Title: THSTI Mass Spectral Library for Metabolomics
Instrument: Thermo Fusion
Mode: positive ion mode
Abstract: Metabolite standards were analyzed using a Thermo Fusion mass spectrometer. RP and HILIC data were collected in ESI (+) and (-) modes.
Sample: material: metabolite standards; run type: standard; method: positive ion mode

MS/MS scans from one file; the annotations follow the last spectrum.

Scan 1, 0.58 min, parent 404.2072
abundant (> 40 %): 105.070 [C8H9+] | less abundant (10–40 %): 69.033 [C4H5O+], 112.896, 119.085 [C9H11+], 121.065 [C8H9O+], 147.065 [C6H11O4+] | low abundance (≤ 10 %): 83.049 [C5H7O+], 85.028 [C4H5O2+], 91.054 [C7H7+], 93.070 [C7H9+], 101.949, 114.893, 121.131, 129.054 [C6H9O3+]
Scan 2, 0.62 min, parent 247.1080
abundant (> 40 %): 146.060 [C9H8NO+], 159.091 [C10H11N2+ tryptophan immonium], 188.070 [C11H10NO2+], 201.102 [C12H13N2O+] | less abundant (10–40 %): 118.065 [C8H8N+], 130.065 [C9H8N+ indolylmethyl (quinolinium)], 132.081 [C9H10N+], 144.080 [C10H10N+], 170.060 [C11H8NO+] | low abundance (≤ 10 %): 142.065 [C10H8N+], 160.075 [C10H10NO+], 169.076 [C11H9N2+], 187.086 [C11H11N2O+], 205.097 [C11H13N2O2+]
Scan 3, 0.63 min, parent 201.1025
abundant (> 40 %): 132.080 [C9H10N+], 159.091 [C10H11N2+] | less abundant (10–40 %): 130.065 [C9H8N+] | low abundance (≤ 10 %): 115.054 [C9H7+], 117.057, 118.967, 142.065 [C10H8N+], 158.084, 160.076 [C10H10NO+], 201.102 [C12H13N2O+ (precursor)]
Scan 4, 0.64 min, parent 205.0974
abundant (> 40 %): 118.065 [C8H8N+], 146.060 [C9H8NO+], 188.070 [C11H10NO2+] | less abundant (10–40 %): 115.054 [C9H7+], 132.080 [C9H10N+], 143.072 [C10H9N+•], 144.080 [C10H10N+] | low abundance (≤ 10 %): 77.069, 142.065 [C10H8N+], 155.806, 191.054
Scan 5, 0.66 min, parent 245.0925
abundant (> 40 %): 130.065 [C9H8N+], 132.044 [C8H6NO+], 157.076 [C10H9N2+], 158.060 [C10H8NO+], 186.054 [C11H8NO2+] | less abundant (10–40 %): 132.080 [C9H10N+], 142.065 [C10H8N+], 159.091 [C10H11N2+], 175.086 [C10H11N2O+], 185.070 [C11H9N2O+], 201.102 [C12H13N2O+], 203.081 [C11H11N2O2+] | low abundance (≤ 10 %): 99.091, 115.054 [C9H7+]
Scan 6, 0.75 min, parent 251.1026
abundant (> 40 %): 88.039 [C3H6NO2+], 146.060 [C9H8NO+], 174.054 [C10H8NO2+] | less abundant (10–40 %): 94.065 [C6H8N+], 120.044 [C7H6NO+], 158.044 [C6H8NO4+], 192.065 [C10H10NO3+] | low abundance (≤ 10 %): 130.049 [C5H8NO3+], 132.044 [C8H6NO+], 150.054 [C8H8NO2+], 177.005, 206.009, 208.172, 230.911
Scan 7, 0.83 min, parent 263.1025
abundant (> 40 %): 130.065 [C9H8N+], 157.076 [C10H9N2+], 158.060 [C10H8NO+], 175.086 [C10H11N2O+] | less abundant (10–40 %): 132.044 [C8H6NO+], 203.081 [C11H11N2O2+], 221.091 [C11H13N2O3+] | low abundance (≤ 10 %): 104.992, 159.091 [C10H11N2+], 180.978, 199.087, 201.102 [C12H13N2O+], 245.092 [C13H13N2O3+], 263.102 [C13H15N2O4+ (precursor)]
Scan 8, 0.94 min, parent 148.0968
abundant (> 40 %): 130.086 [C6H12NO2+] | less abundant (10–40 %): 85.052, 112.076 [C6H10NO+], 148.096 [C6H14NO3+ (precursor)] | low abundance (≤ 10 %): 86.060 [C4H8NO+], 100.076 [C5H10NO+], 102.091 [C5H12NO+]
Scan 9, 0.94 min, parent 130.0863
abundant (> 40 %): 130.086 [C6H12NO2+ (precursor)] | less abundant (10–40 %): 85.052, 86.060 [C4H8NO+], 102.091 [C5H12NO+], 112.075 [C6H10NO+] | low abundance (≤ 10 %): 52.016, 60.951, 71.060, 83.941, 100.075 [C5H10NO+]
Scan 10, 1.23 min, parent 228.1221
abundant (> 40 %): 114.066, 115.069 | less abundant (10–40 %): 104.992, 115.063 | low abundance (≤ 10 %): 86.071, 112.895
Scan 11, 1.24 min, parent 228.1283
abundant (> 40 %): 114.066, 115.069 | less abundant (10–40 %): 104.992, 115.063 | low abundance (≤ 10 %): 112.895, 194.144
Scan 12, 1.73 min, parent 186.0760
abundant (> 40 %): 96.044 [C5H6NO+], 138.055 [C7H8NO2+] | less abundant (10–40 %): 84.044 [C4H6NO+], 97.028 [C5H5O2+], 98.060 [C5H8NO+], 126.055 [C6H8NO2+], 144.065 [C6H10NO3+], 168.065 [C8H10NO3+] | low abundance (≤ 10 %): 80.049 [C5H6N+], 98.966, 109.028 [C6H5O2+], 130.159, 135.018, 186.075 [C8H12NO4+ (precursor)]
Scan 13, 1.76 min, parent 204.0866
abundant (> 40 %): 84.044 [C4H6NO+], 126.055 [C6H8NO2+], 138.055 [C7H8NO2+] | less abundant (10–40 %): 96.044 [C5H6NO+], 98.060 [C5H8NO+], 144.065 [C6H10NO3+] | low abundance (≤ 10 %): 81.033 [C5H5O+], 97.028 [C5H5O2+], 109.028 [C6H5O2+], 168.065 [C8H10NO3+], 186.076 [C8H12NO4+]
Scan 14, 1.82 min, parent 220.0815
abundant (> 40 %): 88.039 [C3H6NO2+], 101.023 [C4H5O3+], 102.055 [C4H8NO2+] | less abundant (10–40 %): 91.039 [C3H7O3+], 114.055 [C5H8NO2+], 119.034 [C4H7O4+], 130.050 [C5H8NO3+], 160.060 [C6H10NO4+] | low abundance (≤ 10 %): 65.030, 70.931, 97.028 [C5H5O2+], 142.848, 196.900, 209.218
Scan 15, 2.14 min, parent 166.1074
abundant (> 40 %): 118.086 [C5H12NO2+], 166.107 [C6H16NO4+ (precursor)] | less abundant (10–40 %): 124.087 | low abundance (≤ 10 %): 74.060 [C3H8NO+]
Scan 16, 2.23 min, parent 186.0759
abundant (> 40 %): 138.055 [C7H8NO2+] | less abundant (10–40 %): 84.044 [C4H6NO+], 96.044 [C5H6NO+], 97.028 [C5H5O2+], 98.060 [C5H8NO+], 126.055 [C6H8NO2+], 144.065 [C6H10NO3+], 186.075 [C8H12NO4+ (precursor)] | low abundance (≤ 10 %): 50.027, 81.033 [C5H5O+], 109.028 [C6H5O2+], 142.964, 168.065 [C8H10NO3+], 176.175
Scan 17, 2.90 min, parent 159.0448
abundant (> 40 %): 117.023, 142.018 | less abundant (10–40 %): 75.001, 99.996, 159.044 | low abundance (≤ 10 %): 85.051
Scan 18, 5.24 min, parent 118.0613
abundant (> 40 %): 72.056, 76.039 [C2H6NO2+], 101.034 [C3H5N2O2+], 118.061 [C3H8N3O2+ (precursor)] | less abundant (10–40 %): 73.040 [C2H5N2O+] | low abundance (≤ 10 %): 100.050
Scan 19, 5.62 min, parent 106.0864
abundant (> 40 %): 70.065 [C4H8N+], 88.076 [C4H10NO+], 106.086 [C4H12NO2+ (precursor)] | low abundance (≤ 10 %): 53.947, 58.949, 87.027
Scan 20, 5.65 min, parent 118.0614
abundant (> 40 %): 72.056, 76.039 [C2H6NO2+], 101.034 [C3H5N2O2+], 118.061 [C3H8N3O2+ (precursor)] | low abundance (≤ 10 %): 100.050 [C3H6N3O+]

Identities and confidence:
1 (404.2072): Likely formula C22H26O6 ([M+NH4]+, ion C22H30NO6+).
Candidates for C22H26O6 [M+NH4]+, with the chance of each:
Cc1ccc(C2OC3COC(c4ccc(C)cc4)OC3C(C(O)CO)O2)cc1: 0.47
Cc1ccc(C2OCC(C(O)C(O)C3COC(c4ccc(C)cc4)O3)O2)cc1: 0.09
Cc1ccccc1C1OC2COC(c3ccccc3C)OC2C(C(O)CO)O1: 0.04
Cc1ccc(C2OCC(C3OC(c4ccc(C)cc4)OC3C(O)CO)O2)cc1: 0.03
other: 0.37
2 (247.1080): Putatively N-Acetyltryptophan (C13H14N2O3, [M+H]+): c1cccc2c(CC(N=C(C)O)C(=O)O)c[nH]c12
3 (201.1025): Composition C12H13N2O+; not identified further. Possibly an in-source product of 2.
4 (205.0974): Neutral formula C11H12N2O2 ([M+H]+); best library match Tryptophan, SMILES NC(Cc1c[nH]c2ccccc12)C(=O)O. (Indoles and derivatives)
5 (245.0925): Composition C13H13N2O3+; not identified further.
Candidates, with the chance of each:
CC(=O)N1C(C(=O)O)CC2(O)c3ccccc3NC12 as [M+H-H2O]+: 0.30
2-acetamido-3-(5-hydroxy-1H-indol-3-yl)propanoic acid, CC(=O)NC(Cc1c[nH]c2ccc(O)cc12)C(=O)O as [M+H-H2O]+: 0.07
2-acetamido-3-(1H-indol-3-yl)prop-2-enoic acid, CC(=O)NC(=Cc1c[nH]c2ccccc12)C(=O)O as [M+H]+: 0.05
2-acetamido-3-(1-hydroxyindol-3-yl)propanoic acid, CC(=O)NC(Cc1cn(O)c2ccccc12)C(=O)O as [M+H-H2O]+: 0.04
other: 0.54
6 (251.1026): Level 2: C12H14N2O4 | [M+H]+ | CC(=O)NC(CC(=O)c1ccccc1N)C(=O)O
7 (263.1025): Likely formula C13H14N2O4 ([M+H]+, ion C13H15N2O4+). Class: Indoles and derivatives.
Candidates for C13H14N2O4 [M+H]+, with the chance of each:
CC(=O)N1C(C(=O)O)CC2(O)c3ccccc3NC12: 0.40
2-acetamido-3-(2-oxo-1,3-dihydroindol-3-yl)propanoic acid, CC(=O)NC(CC1C(=O)Nc2ccccc21)C(=O)O: 0.16
other: 0.44
8 (148.0968): Composition C6H14NO3+; not identified further.
9 (130.0863): Composition C6H12NO2+; not identified further.
10 (228.1221): Unassigned.
11 (228.1283): No confident match or formula.
12 (186.0760): Composition C8H12NO4+; not identified further. Class: Organooxygen compounds.
Candidates, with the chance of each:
N-acetylglucosamine, CC(=O)NC1C(O)OC(CO)C(O)C1O as [M+H-2H2O]+: 0.30
N-Acetyl-D-Mannosamine, CC(=O)NC(C=O)C(O)C(O)C(O)CO as [M+H-2H2O]+: 0.13
CC(=O)NC1C2OCC(O2)C(O)C1O as [M+H-H2O]+: 0.09
2-Acetamidoglucal, CC(=O)NC1=COC(CO)C(O)C1O as [M+H-H2O]+: 0.08
CC(=O)NC1=CC(O)C(CO)OC1O as [M+H-H2O]+: 0.06
other: 0.34
13 (204.0866): N-acetylglucosamine, C8H15NO6, [M+H-H2O]+, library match (level 2). SMILES N(=C(C)O)C1C(O)OC(CO)C(O)C1O Alternative with the same formula: N-Acetyl-D-Mannosamine (CC(=O)NC(C=O)C(O)C(O)C(O)CO). Class: Organic oxygen compounds / Organooxygen compounds.
14 (220.0815): Likely formula C8H13NO6 ([M+H]+, ion C8H14NO6+).
Candidates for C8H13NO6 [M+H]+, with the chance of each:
3-acetyloxy-2-(2-hydroxypropanoylamino)propanoic acid, CC(=O)OCC(NC(=O)C(C)O)C(=O)O: 0.06
O-succinyl-homoserine, NC(CCOC(=O)CCC(=O)O)C(=O)O: 0.04
other: 0.90
15 (166.1074): Likely formula C6H15NO4 ([M+H]+, ion C6H16NO4+).
Candidates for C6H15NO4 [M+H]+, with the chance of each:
2-hydroxy-N,N-bis(2-hydroxyethyl)ethanamine oxide, [O-][N+](CCO)(CCO)CCO: 0.20
OCCN(CCO)COCO (in silico): 0.03
other: 0.77
16 (186.0759): Composition C8H12NO4+; not identified further. Class: Organooxygen compounds.
Candidates, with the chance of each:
N-acetylglucosamine, CC(=O)NC1C(O)OC(CO)C(O)C1O as [M+H-2H2O]+: 0.30
N-Acetyl-D-Mannosamine, CC(=O)NC(C=O)C(O)C(O)C(O)CO as [M+H-2H2O]+: 0.13
CC(=O)NC1C2OCC(O2)C(O)C1O as [M+H-H2O]+: 0.09
2-Acetamidoglucal, CC(=O)NC1=COC(CO)C(O)C1O as [M+H-H2O]+: 0.08
CC(=O)NC1=CC(O)C(CO)OC1O as [M+H-H2O]+: 0.06
other: 0.34
17 (159.0448): Likely formula C3H6N6S ([M+H]+, ion C3H7N6S+).
Candidates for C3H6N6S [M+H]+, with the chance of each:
2-(5-amino-1,3,4-thiadiazol-2-yl)guanidine, NC(N)=Nc1nnc(N)s1: 0.12
2-amino-6-hydrazinyl-1H-1,3,5-triazine-4-thione, NNc1nc(=S)nc(N)[nH]1: 0.04
NC(N)=Nc1nc(N)ns1 (in silico): 0.03
other: 0.81
18 (118.0613): Likely formula C3H7N3O2 ([M+H]+, ion C3H8N3O2+). Class: Carboxylic acids and derivatives.
19 (106.0864): Composition C4H12NO2+; not identified further.
Candidates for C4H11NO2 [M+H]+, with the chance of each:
Diethanolamine, OCCNCCO: 0.14
1-[hydroxy(methyl)amino]propan-2-ol, CC(O)CN(C)O: 0.07
4-aminobutane-2,2-diol, CC(O)(O)CCN: 0.05
1-(methylamino)propane-2,2-diol, CNCC(C)(O)O: 0.04
1-aminobutane-1,3-diol, CC(O)CC(N)O: 0.04
other: 0.66
20 (118.0614): Composition C3H8N3O2+; not identified further.
